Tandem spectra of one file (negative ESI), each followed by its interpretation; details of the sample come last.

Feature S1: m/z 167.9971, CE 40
53.070	51
78.959	86
79.957	59
80.965	94	HO3S- loss of C3H5NO2
86.025	100	C3H4NO2- loss of H2O3S
Annotation: Ion formula C3H6NO5S-; adduct and structure open. Estimated probability 1.00. RT 336 s.

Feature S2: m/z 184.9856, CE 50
78.959	100	O3P-
83.931	33
96.970	64	H2O4P- loss of C3H4O3
98.955	28
100.934	25
140.965	66
Annotation: Likely formula C3H7O7P ([M-H]-, ion C3H6O7P-). Estimated probability 1.00. RT 334 s.
Chance of each structure for C3H7O7P [M-H]-: 3-phosphoglyceric acid, O=C(O)C(O)COP(=O)(O)O: 0.30; 2-phosphoglyceric acid, O=C(O)C(CO)OP(=O)(O)O: 0.20; phosphono 2,3-dihydroxypropanoate, O=C(OP(=O)(O)O)C(O)CO: 0.07; none of these: 0.43

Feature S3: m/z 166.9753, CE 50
68.996	16
78.959	100	O3P- loss of C3H4O3
80.966	20
106.920	16
122.986	19	C2H4O4P- loss of CO2
138.952	18
148.974	47
Annotation: Likely formula C3H5O6P ([M-H]-, ion C3H4O6P-). Estimated probability 0.92. RT 333 s.
Chance of each structure for C3H5O6P [M-H]-: Phosphoenolpyruvate, C=C(OP(=O)(O)O)C(=O)O: 0.23; phosphono 2-oxopropanoate, CC(=O)C(=O)OP(=O)(O)O: 0.05; phosphono prop-2-eneperoxoate, C=CC(=O)OOP(=O)(O)O: 0.04; none of these: 0.68

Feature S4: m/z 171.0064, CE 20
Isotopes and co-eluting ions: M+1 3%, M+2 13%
78.959	100	O3P- loss of C3H8O3
96.970	7	H2O4P- loss of C3H6O2
98.974	3
171.007	58	C3H8O6P- (precursor)
Annotation: Ion formula C3H8O6P-; adduct and structure open. Estimated probability 1.00. RT 328 s.

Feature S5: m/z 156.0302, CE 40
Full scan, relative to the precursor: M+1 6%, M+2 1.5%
52.936	2
58.030	29	C2H4NO- loss of C4H2O3
59.014	5	C2H3O2- loss of C4H3NO2
70.030	100	C3H4NO- loss of C3H2O3
71.014	3
84.046	5	C4H6NO- loss of C2O3
96.993	35	C4HO3- loss of C2H5NO
112.041	44	C5H6NO2- loss of CO2
Annotation: Ion formula C6H6NO4-; adduct and structure open. Estimated probability 1.00. RT 319 s.

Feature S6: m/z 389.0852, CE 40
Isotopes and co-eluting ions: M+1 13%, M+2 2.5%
78.959	100	O3P-
96.970	14	H2O4P-
120.970	8	C2H2O4P-
138.980	3
201.072	5
202.079	12
203.087	12
225.017	68	C6H10O7P-
243.028	11	C6H12O8P-
285.038	2
371.075	1
389.086	78	C12H22O12P- (precursor)
Annotation: Likely formula C12H23O12P ([M-H]-, ion C12H22O12P-). Estimated probability 0.96. RT 334 s.

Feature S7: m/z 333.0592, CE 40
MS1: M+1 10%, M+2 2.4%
78.959	77	O3P-
96.970	17	H2O4P-
150.980	1
152.996	73	C3H6O5P-
171.007	10	C3H8O6P-
201.072	5
202.079	11
203.087	11
223.001	1
241.012	39	C6H10O8P- loss of C3H8O3
259.022	3
333.060	100	C9H18O11P- (precursor)
Annotation: Likely formula C9H19O11P ([M-H]-, ion C9H18O11P-). Estimated probability 0.98. RT 331 s.
Chance of each structure for C9H19O11P [M-H]-: Glycerylphosphoinositol, O=P(O)(OCC(O)CO)OC1C(O)C(O)C(O)C(O)C1O: 0.49; O=P(O)(OCC(O)CO)OC1OC(CO)C(O)C(O)C1O: 0.07; O=P(O)(OC(CO)CO)OC1C(O)C(O)C(O)C(O)C1O (in silico): 0.03; none of these: 0.41

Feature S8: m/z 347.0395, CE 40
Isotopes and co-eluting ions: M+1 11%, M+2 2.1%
78.959	100	O3P- metaphosphate
92.026	2	C4H2N3-
96.970	37	H2O4P- dihydrogen phosphate
116.929	1
135.031	9	C5H3N4O- (piece *n1cnc2c(=O)[nH]cnc21)
136.036	7
138.981	1
150.981	3
192.991	1	C5H6O6P-
201.071	8
202.079	17
203.087	16
211.001	3	C5H8O7P- (piece *C1OC(COP(=O)(O)O)C(O)C1O)
212.005	2
240.865	1
241.867	3
Annotation: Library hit: Inosine-5'-monophosphate; C10H13N4O8P; [M-H]-; O=c1[nH]cnc2c1ncn2C1OC(COP(=O)(O)O)C(O)C1O. Regioisomers cannot be ruled out by MS2. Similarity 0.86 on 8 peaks. RT 327 s.

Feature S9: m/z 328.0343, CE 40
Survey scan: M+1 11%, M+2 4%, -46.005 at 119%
78.959	13
79.958	25
80.965	38	HO3S-
106.981	7	C2H3O3S-
116.036	4
124.008	8	C2H6NO3S-
136.008	100	C3H6NO3S-
138.023	39	C3H8NO3S-
164.002	19	C4H6NO4S-
166.018	14	C4H8NO4S-
191.998	10	C5H6NO5S-
201.072	40
202.079	74
203.087	77
210.008	17	C5H8NO6S-
243.028	8
310.025	24	C9H12NO9S- loss of H2O
328.034	33	C9H14NO10S- (precursor)
Annotation: Ion formula C9H14NO10S-; adduct and structure open. Another ion of the same compound would help confirm this. Estimated probability 0.95. RT 334 s.

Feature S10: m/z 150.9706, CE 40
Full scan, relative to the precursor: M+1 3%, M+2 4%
56.929	7
61.080	7
71.014	100	C3H3O2- loss of SO3
150.972	20	C3H3O5S- (precursor)
Annotation: Ion formula C3H3O5S-; adduct and structure open. Estimated probability 0.97. RT 340 s.

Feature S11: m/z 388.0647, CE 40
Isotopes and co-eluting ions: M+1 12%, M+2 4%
55.019	2
58.030	4
59.014	3
71.014	2
78.959	38	O3P-
83.014	3
87.009	30	C3H3O3-
96.970	100	H2O4P-
108.046	2
112.040	3
126.056	4	C6H8NO2-
138.056	4
142.051	3
170.046	2
201.071	9
202.079	19
203.087	18
290.088	57	C11H16NO8- loss of H3PO4
Annotation: Ion formula C11H19NO12P-; adduct and structure open. Estimated probability 1.00. RT 337 s.

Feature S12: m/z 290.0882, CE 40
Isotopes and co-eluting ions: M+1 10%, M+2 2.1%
58.030	18	C2H4NO-
59.014	12	C2H3O2-
71.014	12	C3H3O2-
83.014	8	C4H3O2-
87.009	100	C3H3O3-
98.061	6	C5H8NO-
100.040	8	C4H6NO2-
108.045	6	C6H6NO-
109.029	5	C6H5O2-
112.040	10	C5H6NO2-
114.056	7	C5H8NO2-
126.056	16	C6H8NO2-
138.056	8	C7H8NO2-
142.051	9	C6H8NO3-
201.072	26
202.079	55
203.087	53
290.088	61	C11H16NO8- (precursor)
Annotation: Likely formula C11H17NO8 ([M-H]-, ion C11H16NO8-). Estimated probability 0.95. RT 337 s.
Chance of each structure for C11H17NO8 [M-H]-: 5-N-Acetyl-2-deoxy-2,3-didehydro-neuraminic acid, CC(=O)NC1C(O)C=C(C(=O)O)OC1C(O)C(O)CO: 0.27; CC(=O)NC1C2CC(O)(OC1C(O)C(O)CO)C(=O)O2: 0.15; CC(=O)NC1C(O)CC2(OC2=O)OC1C(O)C(O)CO: 0.06; C=C(OC1C(O)C(CO)OC(O)C1NC(C)=O)C(=O)O: 0.03; none of these: 0.49

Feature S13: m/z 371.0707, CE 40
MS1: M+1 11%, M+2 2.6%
58.030	16	C2H4NO-
59.014	6	C2H3O2-
71.014	6	C3H3O2-
88.041	40	C3H6NO2-
109.063	3
114.020	11	C4H4NO3-
115.004	7	C4H3O4-
130.051	15	C5H8NO3-
156.030	4	C6H6NO4-
174.041	100	C6H8NO5-
201.072	41
202.079	85
203.087	88
203.973	3
292.082	2
Annotation: Formula only (level 4): C18H16N2O5S, [M-H]-. RT 320 s.

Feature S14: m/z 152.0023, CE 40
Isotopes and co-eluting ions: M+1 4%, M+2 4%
60.046	2
79.957	98
80.965	16	HO3S- loss of C3H5NO
88.041	5	C3H6NO2- loss of O2S
94.981	2
106.981	38	C2H3O3S- loss of CH3NO
124.007	23	C2H6NO3S- loss of CO
152.002	100	C3H6NO4S- (precursor)
Annotation: Ion formula C3H6NO4S-; adduct and structure open. Class: Organic sulfonic acids and derivatives. Estimated probability 1.00. RT 326 s.

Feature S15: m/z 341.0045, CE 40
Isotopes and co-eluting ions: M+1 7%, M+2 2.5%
78.959	100	O3P-
96.960	5
96.970	8	H2O4P-
112.072	1
176.890	3
178.906	2
194.900	5
201.071	20
202.079	45
203.087	37
243.028	78	C6H12O8P- loss of H3PO4
Annotation: Likely formula C6H16O12P2 ([M-H]-, ion C6H15O12P2-). Estimated probability 0.92. RT 335 s.
Chance of each structure for C6H16O12P2 [M-H]-: 1,6-di-o-phosphono-mannitol, O=P(O)(O)OCC(O)C(O)C(O)C(O)COP(=O)(O)O: 0.39; O=P(O)(O)OP(=O)(O)OCC(O)C(O)C(O)C(O)CO: 0.10; O=P(O)(O)OCC(OP(=O)(O)O)C(O)C(O)C(O)CO: 0.07; none of these: 0.44

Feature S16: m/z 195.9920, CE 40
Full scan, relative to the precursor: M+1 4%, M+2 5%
79.957	33
80.965	5	HO3S-
88.041	1
106.981	10	C2H3O3S- loss of C2H3NO3
124.008	100	C2H6NO3S- loss of C2O3
152.003	37	C3H6NO4S- loss of CO2
177.896	2
195.992	2	C4H6NO6S- (precursor)
Annotation: Likely formula C4H7NO6S ([M-H]-, ion C4H6NO6S-). Estimated probability 0.89. RT 327 s.
Chance of each structure for C4H7NO6S [M-H]-: O=C(O)C(=O)NCCS(=O)(=O)O (in silico): 0.22; none of these: 0.78

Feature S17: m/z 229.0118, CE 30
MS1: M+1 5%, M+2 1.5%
71.014	2
78.959	46	O3P-
96.970	100	H2O4P-
100.934	2
113.072	2
116.929	5
138.980	14	C2H4O5P- loss of C3H6O3
157.012	2
175.023	1
184.955	1
185.093	1
201.071	9
202.079	22
203.087	20
211.001	2
229.012	4	C5H10O8P- (precursor)
Annotation: Likely formula C5H11O8P ([M-H]-, ion C5H10O8P-). Estimated probability 0.98. RT 329 s.
Chance of each structure for C5H11O8P [M-H]-: Ribose-5-phosphate, O=CC(O)C(O)C(O)COP(=O)(O)O: 0.30; Ribose 5-phosphate, O=P(O)(O)OCC1OC(O)C(O)C1O: 0.11; none of these: 0.59

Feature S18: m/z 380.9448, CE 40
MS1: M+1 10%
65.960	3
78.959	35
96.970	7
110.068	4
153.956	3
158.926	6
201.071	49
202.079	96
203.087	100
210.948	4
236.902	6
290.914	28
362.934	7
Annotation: Unknown. RT 329 s.

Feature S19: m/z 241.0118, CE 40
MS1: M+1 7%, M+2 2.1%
78.959	90	O3P-
80.965	1
96.970	31	H2O4P-
201.071	5
202.079	9
203.087	9
223.002	2
241.012	100	C6H10O8P- (precursor)
Annotation: Ion formula C6H10O8P-; adduct and structure open. Estimated probability 1.00. RT 340 s.

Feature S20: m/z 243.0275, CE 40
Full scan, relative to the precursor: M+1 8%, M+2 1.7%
78.959	100	O3P-
96.970	5	H2O4P-
201.071	3
202.079	5
203.087	6
243.028	21	C6H12O8P- (precursor)
Annotation: Likely formula C6H13O8P ([M-H]-, ion C6H12O8P-). Estimated probability 0.99. RT 332 s.

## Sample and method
MS platform: Thermo Orbitrap Exploris 120
Run type: pooled QC
Sample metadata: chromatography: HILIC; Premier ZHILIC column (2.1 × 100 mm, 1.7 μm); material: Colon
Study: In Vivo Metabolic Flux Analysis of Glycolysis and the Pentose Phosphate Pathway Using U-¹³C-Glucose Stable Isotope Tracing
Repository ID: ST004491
